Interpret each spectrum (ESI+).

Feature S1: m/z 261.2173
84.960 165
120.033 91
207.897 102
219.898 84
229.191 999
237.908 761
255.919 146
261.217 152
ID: Unknown. Eluted at 2.5 min.

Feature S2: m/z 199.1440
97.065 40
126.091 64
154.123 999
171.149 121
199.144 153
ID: Composition C10H19N2O2+; not identified further. Eluted at 3.5 min.
Peaks:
97.065 = C6H9O+
126.091 = C7H12NO+
154.123 = C9H16NO+
171.149 = C9H19N2O+
199.144 = C10H19N2O2+ (precursor)

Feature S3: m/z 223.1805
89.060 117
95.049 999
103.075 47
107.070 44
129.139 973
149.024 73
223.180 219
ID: Ion C13H23N2O+, likely [M+H]+ of C13H22N2O; structure open. Eluted at 3.3 min.
Peaks:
95.049 = C6H7O+
129.139 = C7H17N2+
223.180 = C13H23N2O+ (precursor)
Chance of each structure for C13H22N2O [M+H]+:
Nigragillin, CC=CC=CC(=O)N1CC(C)N(C)CC1C (0.34)
other (0.66)

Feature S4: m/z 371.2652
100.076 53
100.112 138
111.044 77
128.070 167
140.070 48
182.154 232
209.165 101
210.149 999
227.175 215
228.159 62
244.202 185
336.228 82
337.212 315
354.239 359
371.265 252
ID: Composition C18H35N4O4+; not identified further. Eluted at 3.4 min.
Peaks:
100.076 = C5H10NO+
100.112 = C6H14N+
111.044 = C6H7O2+
128.070 = C6H10NO2+
140.070 = C7H10NO2+
182.154 = C11H20NO+
209.165 = C12H21N2O+
210.149 = C12H20NO2+
227.175 = C12H23N2O2+
228.159 = C12H22NO3+
244.202 = C12H26N3O2+
336.228 = C18H30N3O3+
354.239 = C18H32N3O4+
371.265 = C18H35N4O4+ (precursor)

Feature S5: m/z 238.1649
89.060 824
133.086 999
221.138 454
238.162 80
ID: Composition C10H24NO5+; not identified further. Eluted at 3.1 min.
Peaks:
89.060 = C4H9O2+
133.086 = C6H13O3+
221.138 = C10H21O5+
238.162 = C10H24NO5+ (precursor)

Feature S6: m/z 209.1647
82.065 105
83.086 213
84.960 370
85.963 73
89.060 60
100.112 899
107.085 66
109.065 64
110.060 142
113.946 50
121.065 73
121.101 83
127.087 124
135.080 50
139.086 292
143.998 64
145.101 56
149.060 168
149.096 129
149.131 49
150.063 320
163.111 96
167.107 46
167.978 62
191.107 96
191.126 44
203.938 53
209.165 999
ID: Composition C12H21N2O+; not identified further. Eluted at 2.9 min.
Peaks:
82.065 = C5H8N+
83.086 = C6H11+
100.112 = C6H14N+
107.085 = C8H11+
109.065 = C7H9O+
110.060 = C6H8NO+
121.065 = C8H9O+
121.101 = C9H13+
127.087 = C6H11N2O+
135.080 = C9H11O+
139.086 = C7H11N2O+
145.101 = C11H13+
149.096 = C10H13O+
163.111 = C11H15O+
209.165 = C12H21N2O+ (precursor)

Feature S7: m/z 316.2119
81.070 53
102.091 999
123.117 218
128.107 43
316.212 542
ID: Ion C16H30NO5+, likely [M+H]+ of C16H29NO5; structure open. Likely class: Fatty Acyls. Eluted at 3.4 min.
Peaks:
81.070 = C6H9+
102.091 = C5H12NO+
123.117 = C9H15+
128.107 = C7H14NO+
316.212 = C16H30NO5+ (precursor)
Chance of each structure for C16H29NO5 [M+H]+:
COC(=O)CCC(=O)OCCN1C(C)(C)CC(O)CC1(C)C (0.11)
CC1(C)CC(OC(=O)CCCC(=O)O)CC(C)(C)N1CCO (in silico) (0.03)
COC(=O)CCC(=O)OC1CC(C)(C)N(CCO)C(C)(C)C1 (in silico) (0.03)
other (0.83)

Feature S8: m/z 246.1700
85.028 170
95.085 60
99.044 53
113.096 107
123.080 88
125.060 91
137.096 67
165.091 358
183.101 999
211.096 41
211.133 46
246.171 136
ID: Composition C12H24NO4+; not identified further. Eluted at 3.1 min.
Peaks:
85.028 = C4H5O2+
95.085 = C7H11+
99.044 = C5H7O2+
113.096 = C7H13O+
123.080 = C8H11O+
125.060 = C7H9O2+
137.096 = C9H13O+
165.091 = C10H13O2+
183.101 = C10H15O3+
211.133 = C12H19O3+
246.171 = C12H24NO4+ (precursor)

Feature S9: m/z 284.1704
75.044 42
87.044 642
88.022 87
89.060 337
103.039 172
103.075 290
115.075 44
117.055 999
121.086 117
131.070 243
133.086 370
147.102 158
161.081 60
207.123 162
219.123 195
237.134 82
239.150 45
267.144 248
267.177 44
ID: Ion C11H26NO7+, likely [M+NH4]+ of C11H22O7; structure open. Eluted at 3.4 min.
Peaks:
75.044 = C3H7O2+
87.044 = C4H7O2+
89.060 = C4H9O2+
103.039 = C4H7O3+
103.075 = C5H11O2+
115.075 = C6H11O2+
117.055 = C5H9O3+
121.086 = C5H13O3+
131.070 = C6H11O3+
133.086 = C6H13O3+
147.102 = C7H15O3+
207.123 = C9H19O5+
219.123 = C10H19O5+
237.134 = C10H21O6+
267.144 = C11H23O7+

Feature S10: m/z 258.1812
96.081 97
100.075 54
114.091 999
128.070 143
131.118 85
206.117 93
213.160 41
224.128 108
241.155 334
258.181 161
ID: Ion C12H24N3O3+, likely [M+H]+ of C12H23N3O3; structure open. Likely class: Fatty Acyls. Eluted at 2.1 min.
Peaks:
96.081 = C6H10N+
100.075 = C5H10NO+
114.091 = C6H12NO+
128.070 = C6H10NO2+
131.118 = C6H15N2O+
213.160 = C11H21N2O2+
241.155 = C12H21N2O3+
258.181 = C12H24N3O3+ (precursor)
Chance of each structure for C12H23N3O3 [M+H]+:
NC(=O)CCCCCNC(=O)CCCCC(N)=O (in silico) (0.18)
other (0.82)

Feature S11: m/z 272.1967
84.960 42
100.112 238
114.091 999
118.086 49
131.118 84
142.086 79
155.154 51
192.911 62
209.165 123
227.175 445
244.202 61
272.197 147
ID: Composition C13H26N3O3+; not identified further. Likely class: Carboxylic acids and derivatives. Eluted at 2.9 min.
Peaks:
100.112 = C6H14N+
114.091 = C6H12NO+
118.086 = C5H12NO2+
131.118 = C6H15N2O+
142.086 = C7H12NO2+
155.154 = C9H19N2+
209.165 = C12H21N2O+
227.175 = C12H23N2O2+
244.202 = C12H26N3O2+
272.197 = C13H26N3O3+ (precursor)
Chance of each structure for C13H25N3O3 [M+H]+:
NC(=O)CCCCCNC(=O)CCCCCNC=O (in silico) (0.10)
other (0.90)

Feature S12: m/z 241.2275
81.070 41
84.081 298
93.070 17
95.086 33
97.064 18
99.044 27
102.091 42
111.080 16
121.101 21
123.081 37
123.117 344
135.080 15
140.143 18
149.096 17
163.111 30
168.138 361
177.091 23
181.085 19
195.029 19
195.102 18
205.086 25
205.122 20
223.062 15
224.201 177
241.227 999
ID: Ion C14H29N2O+, likely [M+H]+ of C14H28N2O; structure open. Eluted at 3.5 min.
Peaks:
81.070 = C6H9+
84.081 = C5H10N+
93.070 = C7H9+
95.086 = C7H11+
97.064 = C6H9O+
102.091 = C5H12NO+
111.080 = C7H11O+
121.101 = C9H13+
123.081 = C8H11O+
123.117 = C9H15+
140.143 = C9H18N+
168.138 = C10H18NO+
224.201 = C14H26NO+
241.227 = C14H29N2O+ (precursor)
Chance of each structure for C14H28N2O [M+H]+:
3-methyl-N-(2,2,6,6-tetramethylpiperidin-4-yl)butanamide, CC(C)CC(=O)NC1CC(C)(C)NC(C)(C)C1 (0.26)
N-(2,2,6,6-tetramethylpiperidin-4-yl)pentanamide, CCCCC(=O)NC1CC(C)(C)NC(C)(C)C1 (0.21)
2-methyl-N-(2,2,6,6-tetramethylpiperidin-4-yl)butanamide, CCC(C)C(=O)NC1CC(C)(C)NC(C)(C)C1 (0.09)
CC1(C)CC(NC(=O)C(C)(C)C)CC(C)(C)N1 (0.03)
other (0.41)

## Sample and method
Source given for the study: environmental samples
MS platform: Q Exactive
Preparation in this study: DOM extracted from seawater by solid-phase extraction (PPL cartridges); analysed by LC-MS on a Q Exactive.
Method: Q Exactive LC-MS
Extract: solid-phase extraction (PPL)
Material: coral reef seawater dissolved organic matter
Setting: coral reef
Title: DOM - Curacao Coral Reef
Keywords: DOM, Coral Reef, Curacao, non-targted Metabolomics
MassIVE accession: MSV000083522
